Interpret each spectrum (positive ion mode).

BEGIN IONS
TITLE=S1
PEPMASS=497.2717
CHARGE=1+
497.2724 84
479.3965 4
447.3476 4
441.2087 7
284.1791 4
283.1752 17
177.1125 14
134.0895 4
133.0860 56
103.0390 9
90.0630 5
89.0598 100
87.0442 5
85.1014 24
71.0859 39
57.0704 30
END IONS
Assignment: C24H42NaO9+; most likely C24H42O9 as [M+Na]+. No structure assigned. It comes off at 7.5 min.
Fragment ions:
  57.0704 = C4H9+
  71.0859 = C5H11+
  85.1014 = C6H13+
  87.0442 = C4H7O2+
  89.0598 = C4H9O2+
  103.0390 = C4H7O3+
  133.0860 = C6H13O3+
  177.1125 = C8H17O4+
  283.1752 = C12H27O7+
  441.2087 = C20H34NaO9+ (loss of C4H8)
  497.2724 = precursor

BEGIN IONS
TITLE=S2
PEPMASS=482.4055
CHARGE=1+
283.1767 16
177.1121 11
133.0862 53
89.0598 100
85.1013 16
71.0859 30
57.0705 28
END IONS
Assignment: C25H56NO7+; most likely C25H52O7 as [M+NH4]+. No structure assigned. Likely class: Organooxygen compounds. It comes off at 7.6 min.
Possible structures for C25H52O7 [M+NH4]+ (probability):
  CCCCCCCCCCCCCOCCOCCOCCOCCOCCOCCO, p=0.30
  CC(C)CCCCCCCCCCOCCOCCOCCOCCOCCOCCO, p=0.11
  not listed, p=0.59
Fragment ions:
  57.0705 = C4H9+
  71.0859 = C5H11+
  85.1013 = C6H13+

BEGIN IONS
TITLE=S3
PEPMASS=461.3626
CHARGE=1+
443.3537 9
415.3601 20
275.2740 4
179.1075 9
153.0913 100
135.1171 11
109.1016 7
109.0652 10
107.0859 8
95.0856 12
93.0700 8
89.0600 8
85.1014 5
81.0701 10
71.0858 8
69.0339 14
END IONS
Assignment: The ion is C29H49O4+. It comes off at 7.6 min.
Fragment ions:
  69.0339 = C4H5O+
  71.0858 = C5H11+
  81.0701 = C6H9+
  85.1014 = C6H13+
  93.0700 = C7H9+
  95.0856 = C7H11+
  107.0859 = C8H11+
  109.0652 = C7H9O+
  109.1016 = C8H13+
  135.1171 = C10H15+
  153.0913 = C9H13O2+
  179.1075 = C11H15O2+
  275.2740 = C20H35+ (loss of C9H14O4)
  443.3537 = C29H47O3+ (loss of H2O)

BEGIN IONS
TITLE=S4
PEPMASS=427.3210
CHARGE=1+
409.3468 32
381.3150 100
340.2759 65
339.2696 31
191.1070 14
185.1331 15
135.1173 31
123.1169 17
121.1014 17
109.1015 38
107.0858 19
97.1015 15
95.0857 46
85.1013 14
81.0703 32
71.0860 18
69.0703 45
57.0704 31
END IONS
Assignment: Tentative composition C28H43O3+. It comes off at 7.9 min.
Fragment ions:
  57.0704 = C4H9+
  69.0703 = C5H9+
  71.0860 = C5H11+
  81.0703 = C6H9+
  85.1013 = C6H13+
  95.0857 = C7H11+
  97.1015 = C7H13+
  107.0858 = C8H11+
  109.1015 = C8H13+
  121.1014 = C9H13+
  123.1169 = C9H15+
  135.1173 = C10H15+
  185.1331 = C14H17+
  191.1070 = C12H15O2+
  339.2696 = C24H35O+ (loss of C4H8O2)
  340.2759 = C24H36O+•
  381.3150 = C27H41O+ (loss of CH2O2)

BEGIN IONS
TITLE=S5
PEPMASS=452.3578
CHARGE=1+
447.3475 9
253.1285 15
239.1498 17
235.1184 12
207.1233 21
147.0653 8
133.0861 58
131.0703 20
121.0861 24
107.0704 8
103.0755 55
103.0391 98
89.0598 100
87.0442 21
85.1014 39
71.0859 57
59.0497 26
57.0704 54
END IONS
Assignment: C23H50NO7+; most likely C23H46O7 as [M+NH4]+. No structure assigned. Likely class: Carboxylic acids and derivatives. It comes off at 7.4 min.
Possible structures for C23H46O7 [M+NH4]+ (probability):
  CCCCCCCCCCCCCOCCOCCOCCOCCOCC(=O)O, p=0.30
  CCCCCCCCCCCCCOC(=O)COCCOCCOCCOCCO, p=0.18
  not listed, p=0.52
Fragment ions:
  57.0704 = C4H9+
  59.0497 = C3H7O+
  71.0859 = C5H11+
  85.1014 = C6H13+
  87.0442 = C4H7O2+
  89.0598 = C4H9O2+
  103.0391 = C4H7O3+
  103.0755 = C5H11O2+
  107.0704 = C4H11O3+
  121.0861 = C5H13O3+
  131.0703 = C6H11O3+
  133.0861 = C6H13O3+
  147.0653 = C6H11O4+
  207.1233 = C9H19O5+
  235.1184 = C10H19O6+
  239.1498 = C10H23O6+
  253.1285 = C10H21O7+ (loss of C13H29N)

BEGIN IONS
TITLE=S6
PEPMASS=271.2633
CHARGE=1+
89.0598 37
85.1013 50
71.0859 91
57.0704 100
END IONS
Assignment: C17H35O2+; most likely C17H34O2 as [M+H]+. No structure assigned. It comes off at 7.3 min.
Fragment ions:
  57.0704 = C4H9+
  71.0859 = C5H11+
  85.1013 = C6H13+ (loss of C11H22O2)

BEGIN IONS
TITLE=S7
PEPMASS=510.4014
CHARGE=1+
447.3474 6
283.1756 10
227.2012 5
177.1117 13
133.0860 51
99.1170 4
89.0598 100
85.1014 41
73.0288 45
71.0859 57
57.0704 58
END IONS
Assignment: C26H56NO8+; most likely C26H52O8 as [M+NH4]+. No structure assigned. Likely class: Carboxylic acids and derivatives. It comes off at 7.8 min.
Possible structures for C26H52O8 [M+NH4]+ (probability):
  CCCCCCCCCCCCCOCCOCCOCCOCCOCCOCCOC=O (in silico), p=0.05
  CCCCCCCCCCCCCC(=O)OCCOCCOCCOCCOCCOCCO, p=0.05
  not listed, p=0.90
Fragment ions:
  57.0704 = C4H9+
  71.0859 = C5H11+
  73.0288 = C3H5O2+
  85.1014 = C6H13+
  89.0598 = C4H9O2+
  99.1170 = C7H15+
  133.0860 = C6H13O3+
  177.1117 = C8H17O4+
  227.2012 = C14H27O2+
  283.1756 = C12H27O7+

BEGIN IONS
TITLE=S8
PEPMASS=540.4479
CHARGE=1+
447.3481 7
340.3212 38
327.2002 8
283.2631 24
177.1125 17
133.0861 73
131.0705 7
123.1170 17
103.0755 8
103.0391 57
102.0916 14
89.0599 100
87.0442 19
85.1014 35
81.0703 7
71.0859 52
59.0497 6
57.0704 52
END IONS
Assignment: C28H62NO8+; most likely C28H58O8 as [M+NH4]+. No structure assigned. Likely class: Organooxygen compounds. It comes off at 7.3 min.
Possible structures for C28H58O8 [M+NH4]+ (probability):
  CCCCCCCCCCCCCCOCCOCCOCCOCCOCCOCCOCCO, p=0.48
  not listed, p=0.52
Fragment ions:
  57.0704 = C4H9+
  59.0497 = C3H7O+
  71.0859 = C5H11+
  81.0703 = C6H9+
  85.1014 = C6H13+
  87.0442 = C4H7O2+
  103.0391 = C4H7O3+
  103.0755 = C5H11O2+
  123.1170 = C9H15+
  131.0705 = C6H11O3+
  283.2631 = C18H35O2+

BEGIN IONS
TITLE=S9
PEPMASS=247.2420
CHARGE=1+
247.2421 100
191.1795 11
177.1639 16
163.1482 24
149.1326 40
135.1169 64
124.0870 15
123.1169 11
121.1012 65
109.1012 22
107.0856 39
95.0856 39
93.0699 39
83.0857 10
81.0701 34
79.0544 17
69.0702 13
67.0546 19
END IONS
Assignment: The ion is C18H31+. It comes off at 8.0 min.
Fragment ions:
  67.0546 = C5H7+ (loss of C13H24)
  69.0702 = C5H9+ (loss of C13H22)
  79.0544 = C6H7+ (loss of C12H24)
  81.0701 = C6H9+ (loss of C12H22)
  83.0857 = C6H11+ (loss of C12H20)
  93.0699 = C7H9+ (loss of C11H22)
  95.0856 = C7H11+ (loss of C11H20)
  107.0856 = C8H11+ (loss of C10H20)
  109.1012 = C8H13+ (loss of C10H18)
  121.1012 = C9H13+ (loss of C9H18)
  123.1169 = C9H15+ (loss of C9H16)
  135.1169 = C10H15+ (loss of C8H16)
  149.1326 = C11H17+ (loss of C7H14)
  163.1482 = C12H19+ (loss of C6H12)
  177.1639 = C13H21+ (loss of C5H10)
  191.1795 = C14H23+ (loss of C4H8)
  247.2421 = precursor

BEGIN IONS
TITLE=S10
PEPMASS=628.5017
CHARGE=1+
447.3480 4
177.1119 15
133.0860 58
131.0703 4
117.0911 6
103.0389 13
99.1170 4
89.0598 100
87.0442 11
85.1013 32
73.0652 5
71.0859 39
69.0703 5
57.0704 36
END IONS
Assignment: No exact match. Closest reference: Polidocanol, CCCCCCCCCCCCOCCOCCOCCOCCOCCOCCOCCOCCOCCO ([M+NH4]+ 600.4681), shifted by +28.0313 (+C2H4). Formula C32H66O10, [M+NH4]+. Likely change: C2H4 more (chain two carbons longer, or two methyls). The scaffold is a hypothesis. It comes off at 7.4 min.
Fragment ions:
  57.0704 = C4H9+
  69.0703 = C5H9+
  71.0859 = C5H11+
  73.0652 = C4H9O+
  85.1013 = C6H13+
  87.0442 = C4H7O2+
  89.0598 = C4H9O2+
  99.1170 = C7H15+
  117.0911 = C6H13O2+
  131.0703 = C6H11O3+
  133.0860 = C6H13O3+
  177.1119 = C8H17O4+

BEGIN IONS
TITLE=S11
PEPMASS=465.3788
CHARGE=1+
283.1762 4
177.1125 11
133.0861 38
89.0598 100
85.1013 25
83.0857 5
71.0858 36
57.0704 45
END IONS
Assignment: C25H53O7+; most likely C25H52O7 as [M+H]+. No structure assigned. Likely class: Organooxygen compounds. It comes off at 7.6 min.
Possible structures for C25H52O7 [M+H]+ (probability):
  CCCCCCCCCCCCCOCCOCCOCCOCCOCCOCCO, p=0.30
  CC(C)CCCCCCCCCCOCCOCCOCCOCCOCCOCCO, p=0.12
  not listed, p=0.58
Fragment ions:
  57.0704 = C4H9+
  71.0858 = C5H11+
  83.0857 = C6H11+
  85.1013 = C6H13+
  283.1762 = C12H27O7+ (loss of C13H26)

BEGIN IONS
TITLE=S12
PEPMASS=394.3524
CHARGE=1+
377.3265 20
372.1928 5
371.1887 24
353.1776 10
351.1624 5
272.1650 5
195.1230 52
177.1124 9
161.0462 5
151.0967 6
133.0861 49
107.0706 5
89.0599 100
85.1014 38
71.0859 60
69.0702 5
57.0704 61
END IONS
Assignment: C21H48NO5+; most likely C21H44O5 as [M+NH4]+. No structure assigned. Likely class: Organooxygen compounds. It comes off at 7.2 min.
Possible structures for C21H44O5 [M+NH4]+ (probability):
  2-[2-[2-(2-tridecoxyethoxy)ethoxy]ethoxy]ethanol, CCCCCCCCCCCCCOCCOCCOCCOCCO, p=0.30
  2-[2-[2-[2-(11-methyldodecoxy)ethoxy]ethoxy]ethoxy]ethanol, CC(C)CCCCCCCCCCOCCOCCOCCOCCO, p=0.05
  not listed, p=0.65
Fragment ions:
  57.0704 = C4H9+
  69.0702 = C5H9+
  71.0859 = C5H11+
  85.1014 = C6H13+
  107.0706 = C4H11O3+
  151.0967 = C6H15O4+
  195.1230 = C8H19O5+ (loss of C13H29N)
  377.3265 = C21H45O5+ (loss of NH3)

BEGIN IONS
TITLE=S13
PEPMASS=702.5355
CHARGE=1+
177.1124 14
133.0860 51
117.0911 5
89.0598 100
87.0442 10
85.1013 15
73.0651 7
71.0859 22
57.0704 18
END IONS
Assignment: C35H76NO12+; most likely C35H72O12 as [M+NH4]+. No structure assigned. Likely class: Organooxygen compounds. It comes off at 7.4 min.
Possible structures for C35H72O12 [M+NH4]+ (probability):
  CCCCCCCCCCCCCOCCOCCOCCOCCOCCOCCOCCOCCOCCOCCOCCO, p=0.30
  CC(C)CCCCCCCCCCOCCOCCOCCOCCOCCOCCOCCOCCOCCOCCOCCO, p=0.08
  not listed, p=0.62
Fragment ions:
  57.0704 = C4H9+
  71.0859 = C5H11+
  73.0651 = C4H9O+
  85.1013 = C6H13+
  87.0442 = C4H7O2+
  89.0598 = C4H9O2+
  117.0911 = C6H13O2+
  133.0860 = C6H13O3+
  177.1124 = C8H17O4+

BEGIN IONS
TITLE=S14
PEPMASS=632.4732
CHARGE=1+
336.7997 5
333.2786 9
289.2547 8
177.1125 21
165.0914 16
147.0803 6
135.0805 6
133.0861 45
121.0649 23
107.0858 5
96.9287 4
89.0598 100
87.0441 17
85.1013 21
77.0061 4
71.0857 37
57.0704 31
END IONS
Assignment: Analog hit: Nonoxynol-9 | CCCCCCCCCc1ccc(OCCOCCOCCOCCOCCOCCOCCOCCOCCO)cc1 | [M+NH4]+ | delta -1.9793 | +CH2 -O. Ion C34H66NO9+, neutral C34H62O9. The scaffold is a hypothesis. It comes off at 7.8 min.
Fragment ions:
  57.0704 = C4H9+
  71.0857 = C5H11+
  85.1013 = C6H13+
  87.0441 = C4H7O2+
  121.0649 = C8H9O+
  135.0805 = C9H11O+
  147.0803 = C10H11O+
  165.0914 = C10H13O2+
  333.2786 = C22H37O2+

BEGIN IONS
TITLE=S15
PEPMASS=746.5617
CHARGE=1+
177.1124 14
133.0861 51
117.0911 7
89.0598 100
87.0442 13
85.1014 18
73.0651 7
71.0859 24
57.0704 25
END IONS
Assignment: C37H80NO13+; most likely C37H76O13 as [M+NH4]+. No structure assigned. Likely class: Organooxygen compounds. It comes off at 7.4 min.
Possible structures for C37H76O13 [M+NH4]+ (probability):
  CCCCCCCCCCCCCOCCOCCOCCOCCOCCOCCOCCOCCOCCOCCOCCOCCO, p=0.30
  CC(C)CCCCCCCCCCOCCOCCOCCOCCOCCOCCOCCOCCOCCOCCOCCOCCO, p=0.06
  not listed, p=0.64
Fragment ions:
  57.0704 = C4H9+
  71.0859 = C5H11+
  73.0651 = C4H9O+
  85.1014 = C6H13+
  87.0442 = C4H7O2+
  89.0598 = C4H9O2+
  117.0911 = C6H13O2+
  133.0861 = C6H13O3+
  177.1124 = C8H17O4+

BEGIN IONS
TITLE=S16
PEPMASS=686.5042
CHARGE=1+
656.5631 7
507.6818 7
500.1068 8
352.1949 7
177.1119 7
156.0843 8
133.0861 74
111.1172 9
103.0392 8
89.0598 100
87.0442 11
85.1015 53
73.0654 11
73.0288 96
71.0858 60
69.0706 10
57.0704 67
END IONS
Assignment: C34H72NO12+; most likely C34H68O12 as [M+NH4]+. No structure assigned. Likely class: Carboxylic acids and derivatives. It comes off at 7.5 min.
Possible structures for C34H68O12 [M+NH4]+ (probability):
  CCCCCCCCCCCCCOCCOCCOCCOCCOCCOCCOCCOCCOCCOCCC(=O)O, p=0.17
  CCCCCCCCCCCCCOCCOCCOCCOCCOCCOCCOCCOCCOCCOCCOC=O (in silico), p=0.12
  not listed, p=0.71
Fragment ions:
  57.0704 = C4H9+
  69.0706 = C5H9+
  71.0858 = C5H11+
  73.0288 = C3H5O2+
  73.0654 = C4H9O+
  85.1015 = C6H13+
  87.0442 = C4H7O2+
  89.0598 = C4H9O2+
  103.0392 = C4H7O3+
  111.1172 = C8H15+
  133.0861 = C6H13O3+
  177.1119 = C8H17O4+

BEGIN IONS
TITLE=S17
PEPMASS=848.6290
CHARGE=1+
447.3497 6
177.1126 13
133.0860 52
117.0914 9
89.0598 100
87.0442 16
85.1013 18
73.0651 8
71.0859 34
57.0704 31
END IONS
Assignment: C42H90NO15+; most likely C42H86O15 as [M+NH4]+. No structure assigned. Likely class: Organooxygen compounds. It comes off at 7.4 min.
Possible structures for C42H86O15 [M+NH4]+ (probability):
  CCCCCCCCCCCCCCOCCOCCOCCOCCOCCOCCOCCOCCOCCOCCOCCOCCOCCOCCO, p=0.30
  not listed, p=0.70
Fragment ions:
  57.0704 = C4H9+
  71.0859 = C5H11+
  73.0651 = C4H9O+
  85.1013 = C6H13+
  87.0442 = C4H7O2+
  89.0598 = C4H9O2+
  117.0914 = C6H13O2+
  133.0860 = C6H13O3+
  177.1126 = C8H17O4+

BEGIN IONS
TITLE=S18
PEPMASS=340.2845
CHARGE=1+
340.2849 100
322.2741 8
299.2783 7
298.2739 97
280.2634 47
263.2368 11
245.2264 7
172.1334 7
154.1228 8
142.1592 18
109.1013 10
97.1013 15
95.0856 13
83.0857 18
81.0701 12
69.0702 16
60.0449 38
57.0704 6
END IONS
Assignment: C20H38NO3+; most likely C20H37NO3 as [M+H]+. No structure assigned. Likely class: Fatty Acyls. It comes off at 7.3 min.
Fragment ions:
  57.0704 = C4H9+
  60.0449 = C2H6NO+
  69.0702 = C5H9+
  81.0701 = C6H9+
  83.0857 = C6H11+
  95.0856 = C7H11+
  97.1013 = C7H13+
  109.1013 = C8H13+
  142.1592 = C9H20N+ (loss of C11H18O3)
  154.1228 = C9H16NO+ (loss of C11H22O2)
  172.1334 = C9H18NO2+ (loss of C11H20O)
  245.2264 = C18H29+ (loss of C2H9NO3)
  263.2368 = C18H31O+ (loss of C2H7NO2)
  280.2634 = C18H34NO+ (loss of C2H4O2)
  298.2739 = C18H36NO2+ (loss of C2H2O)
  322.2741 = C20H36NO2+ (loss of H2O)
  340.2849 = precursor

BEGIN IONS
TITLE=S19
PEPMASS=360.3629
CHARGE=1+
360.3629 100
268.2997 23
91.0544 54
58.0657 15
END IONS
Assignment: Cetalkonium, CCCCCCCCCCCCCCCC[N+](C)(C)Cc1ccccc1 or a close isomer (C25H46N, [M]+). Likely class: Benzene and substituted derivatives. It comes off at 7.8 min.
Possible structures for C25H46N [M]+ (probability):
  Cetalkonium, CCCCCCCCCCCCCCCC[N+](C)(C)Cc1ccccc1, p=0.97
  not listed, p=0.03
Fragment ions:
  58.0657 = C3H8N+
  91.0544 = C7H7+
  268.2997 = C18H38N+ (loss of C7H8)
  360.3629 = precursor

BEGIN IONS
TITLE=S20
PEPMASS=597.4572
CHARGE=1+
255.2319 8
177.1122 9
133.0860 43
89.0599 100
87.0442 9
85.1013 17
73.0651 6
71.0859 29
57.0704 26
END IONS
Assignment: C31H65O10+; most likely C31H64O10 as [M+H]+. No structure assigned. Likely class: Organooxygen compounds. It comes off at 7.5 min.
Possible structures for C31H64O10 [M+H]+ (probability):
  CCCCCCCCCCCCCOCCOCCOCCOCCOCCOCCOCCOCCOCCO, p=0.29
  CC(C)CCCCCCCCCCOCCOCCOCCOCCOCCOCCOCCOCCOCCO, p=0.06
  CCCCCCCCCCC(C)COCCOCCOCCOCCOCCOCCOCCOCCOCCO, p=0.03
  not listed, p=0.62
Fragment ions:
  57.0704 = C4H9+
  71.0859 = C5H11+
  73.0651 = C4H9O+
  85.1013 = C6H13+
  87.0442 = C4H7O2+
  89.0599 = C4H9O2+
  133.0860 = C6H13O3+
  177.1122 = C8H17O4+
  255.2319 = C16H31O2+

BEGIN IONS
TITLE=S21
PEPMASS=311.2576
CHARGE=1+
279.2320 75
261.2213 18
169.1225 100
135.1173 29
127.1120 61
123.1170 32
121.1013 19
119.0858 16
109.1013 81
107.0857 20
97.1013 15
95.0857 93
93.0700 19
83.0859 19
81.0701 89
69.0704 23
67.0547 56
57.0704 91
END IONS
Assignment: The ion is C19H35O3+. Likely class: Fatty Acyls. It comes off at 7.8 min.
Fragment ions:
  57.0704 = C4H9+
  67.0547 = C5H7+
  69.0704 = C5H9+
  81.0701 = C6H9+
  83.0859 = C6H11+
  93.0700 = C7H9+
  95.0857 = C7H11+
  97.1013 = C7H13+
  107.0857 = C8H11+
  109.1013 = C8H13+
  119.0858 = C9H11+ (loss of C10H24O3)
  121.1013 = C9H13+ (loss of C10H22O3)
  123.1170 = C9H15+ (loss of C10H20O3)
  127.1120 = C8H15O+ (loss of C11H20O2)
  135.1173 = C10H15+ (loss of C9H20O3)
  169.1225 = C10H17O2+ (loss of C9H18O)
  261.2213 = C18H29O+ (loss of CH6O2)
  279.2320 = C18H31O2+ (loss of CH4O)

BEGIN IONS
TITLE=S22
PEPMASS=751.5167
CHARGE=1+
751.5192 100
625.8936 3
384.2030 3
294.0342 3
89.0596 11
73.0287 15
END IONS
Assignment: C37H76NaO13+; most likely C37H76O13 as [M+Na]+. No structure assigned. Likely class: Organooxygen compounds. Another ion of the same compound would help confirm this. It comes off at 7.3 min.
Fragment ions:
  73.0287 = C3H5O2+
  89.0596 = C4H9O2+
  751.5192 = precursor

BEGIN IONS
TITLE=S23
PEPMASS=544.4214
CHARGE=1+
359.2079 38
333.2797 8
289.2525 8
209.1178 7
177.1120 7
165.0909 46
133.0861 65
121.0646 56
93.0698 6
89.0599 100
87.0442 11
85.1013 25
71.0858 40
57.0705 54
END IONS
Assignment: C30H58NO7+; most likely C30H54O7 as [M+NH4]+. No structure assigned. Likely class: Benzene and substituted derivatives. It comes off at 7.8 min.
Fragment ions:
  57.0705 = C4H9+
  71.0858 = C5H11+
  85.1013 = C6H13+
  87.0442 = C4H7O2+
  93.0698 = C7H9+
  121.0646 = C8H9O+
  165.0909 = C10H13O2+
  209.1178 = C12H17O3+
  289.2525 = C20H33O+
  359.2079 = C18H31O7+ (loss of C12H27N)

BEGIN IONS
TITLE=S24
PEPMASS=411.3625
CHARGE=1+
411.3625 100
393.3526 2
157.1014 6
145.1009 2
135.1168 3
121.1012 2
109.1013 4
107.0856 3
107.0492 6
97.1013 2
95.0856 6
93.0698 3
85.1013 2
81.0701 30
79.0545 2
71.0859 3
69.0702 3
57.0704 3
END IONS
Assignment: The ion is C29H47O+. Likely class: Steroids and steroid derivatives. It comes off at 7.8 min.
Fragment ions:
  57.0704 = C4H9+
  69.0702 = C5H9+
  71.0859 = C5H11+
  79.0545 = C6H7+
  81.0701 = C6H9+
  85.1013 = C6H13+
  93.0698 = C7H9+
  95.0856 = C7H11+
  97.1013 = C7H13+
  107.0492 = C7H7O+
  107.0856 = C8H11+
  109.1013 = C8H13+
  121.1012 = C9H13+
  135.1168 = C10H15+
  145.1009 = C11H13+
  157.1014 = C12H13+
  393.3526 = C29H45+ (loss of H2O)
  411.3625 = precursor

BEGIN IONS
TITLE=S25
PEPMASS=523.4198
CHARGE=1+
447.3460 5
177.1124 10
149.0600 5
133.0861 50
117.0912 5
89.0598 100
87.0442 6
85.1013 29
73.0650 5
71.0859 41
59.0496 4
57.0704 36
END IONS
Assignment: C28H59O8+; most likely C28H58O8 as [M+H]+. No structure assigned. Likely class: Organooxygen compounds. It comes off at 7.5 min.
Possible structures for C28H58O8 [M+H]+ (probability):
  CCCCCCCCCCCCCCOCCOCCOCCOCCOCCOCCOCCO, p=0.48
  CCCCCCCCCCCC(C)COCCOCCOCCOCCOCCOCCOCCO (in silico), p=0.03
  not listed, p=0.49
Fragment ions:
  57.0704 = C4H9+
  59.0496 = C3H7O+
  71.0859 = C5H11+
  73.0650 = C4H9O+
  85.1013 = C6H13+
  87.0442 = C4H7O2+
  117.0912 = C6H13O2+
  149.0600 = C9H9O2+

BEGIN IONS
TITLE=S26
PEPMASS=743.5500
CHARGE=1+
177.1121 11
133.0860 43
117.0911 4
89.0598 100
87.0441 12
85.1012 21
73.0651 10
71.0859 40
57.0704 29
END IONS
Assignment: C38H79O13+; most likely C38H78O13 as [M+H]+. No structure assigned. Likely class: Organooxygen compounds. It comes off at 7.5 min.
Possible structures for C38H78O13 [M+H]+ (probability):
  CCCCCCCCCCCCCCOCCOCCOCCOCCOCCOCCOCCOCCOCCOCCOCCOCCO, p=0.48
  not listed, p=0.52
Fragment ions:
  57.0704 = C4H9+
  71.0859 = C5H11+
  73.0651 = C4H9O+
  85.1012 = C6H13+
  87.0441 = C4H7O2+
  89.0598 = C4H9O2+
  117.0911 = C6H13O2+
  133.0860 = C6H13O3+
  177.1121 = C8H17O4+

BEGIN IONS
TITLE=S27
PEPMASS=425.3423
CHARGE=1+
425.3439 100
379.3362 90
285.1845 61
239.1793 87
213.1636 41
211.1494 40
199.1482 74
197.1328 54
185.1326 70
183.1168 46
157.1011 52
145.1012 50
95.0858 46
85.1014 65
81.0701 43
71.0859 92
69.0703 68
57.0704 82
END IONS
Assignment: The ion is C29H45O2+. It comes off at 7.8 min.
Fragment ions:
  57.0704 = C4H9+
  69.0703 = C5H9+
  71.0859 = C5H11+
  81.0701 = C6H9+
  85.1014 = C6H13+
  95.0858 = C7H11+
  145.1012 = C11H13+
  157.1011 = C12H13+
  183.1168 = C14H15+
  185.1326 = C14H17+
  197.1328 = C15H17+
  199.1482 = C15H19+
  213.1636 = C16H21+
  239.1793 = C18H23+ (loss of C11H22O2)
  285.1845 = C19H25O2+ (loss of C10H20)
  379.3362 = C28H43+ (loss of CH2O2)
  425.3439 = precursor

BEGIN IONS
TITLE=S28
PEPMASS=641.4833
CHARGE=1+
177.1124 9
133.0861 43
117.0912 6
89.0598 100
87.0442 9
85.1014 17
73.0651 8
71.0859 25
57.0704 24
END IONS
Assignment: C33H69O11+; most likely C33H68O11 as [M+H]+. No structure assigned. Likely class: Organooxygen compounds. It comes off at 7.4 min.
Possible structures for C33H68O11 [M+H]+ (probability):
  C13-Alcohol-10-ethoxylate, CCCCCCCCCCCCCOCCOCCOCCOCCOCCOCCOCCOCCOCCOCCO, p=0.30
  CC(C)CCCCCCCCCCOCCOCCOCCOCCOCCOCCOCCOCCOCCOCCO, p=0.07
  not listed, p=0.63
Fragment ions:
  57.0704 = C4H9+
  71.0859 = C5H11+
  73.0651 = C4H9O+
  85.1014 = C6H13+
  87.0442 = C4H7O2+
  89.0598 = C4H9O2+
  117.0912 = C6H13O2+
  133.0861 = C6H13O3+
  177.1124 = C8H17O4+

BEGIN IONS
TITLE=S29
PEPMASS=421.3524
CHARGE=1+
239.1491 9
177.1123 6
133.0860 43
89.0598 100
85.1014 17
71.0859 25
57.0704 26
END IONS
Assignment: C23H49O6+; most likely C23H48O6 as [M+H]+. No structure assigned. Likely class: Organooxygen compounds. It comes off at 7.5 min.
Possible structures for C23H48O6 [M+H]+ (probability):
  2-[2-[2-[2-(2-tridecoxyethoxy)ethoxy]ethoxy]ethoxy]ethanol, CCCCCCCCCCCCCOCCOCCOCCOCCOCCO, p=0.48
  not listed, p=0.52
Fragment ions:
  57.0704 = C4H9+
  71.0859 = C5H11+
  85.1014 = C6H13+
  239.1491 = C10H23O6+ (loss of C13H26)

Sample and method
Source: Homo sapiens
Acquired on: Q Exactive
Material: feces
Swab type: S2
Method: C18 RP-UHPLC Q Exactive positive
Extract: 50% methanol
Title: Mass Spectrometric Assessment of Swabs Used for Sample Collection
Keywords: Swab, metabolomics, GNPS, feces
MassIVE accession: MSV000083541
